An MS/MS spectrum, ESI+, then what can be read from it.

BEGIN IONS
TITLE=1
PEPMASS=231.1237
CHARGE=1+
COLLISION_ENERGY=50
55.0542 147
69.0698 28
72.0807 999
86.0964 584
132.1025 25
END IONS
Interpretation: Composition C12H15N4O+; not identified further. Possibly formed in the source. It comes off at 3.6 min.
Fragment ions: 72.0807 = C4H10N+; 55.0542 = C4H7+

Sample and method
Mass spectrometer: Thermo Orbitrap Exploris 240
Run type: pooled QC
This injection: material: Bacterial cells
Project: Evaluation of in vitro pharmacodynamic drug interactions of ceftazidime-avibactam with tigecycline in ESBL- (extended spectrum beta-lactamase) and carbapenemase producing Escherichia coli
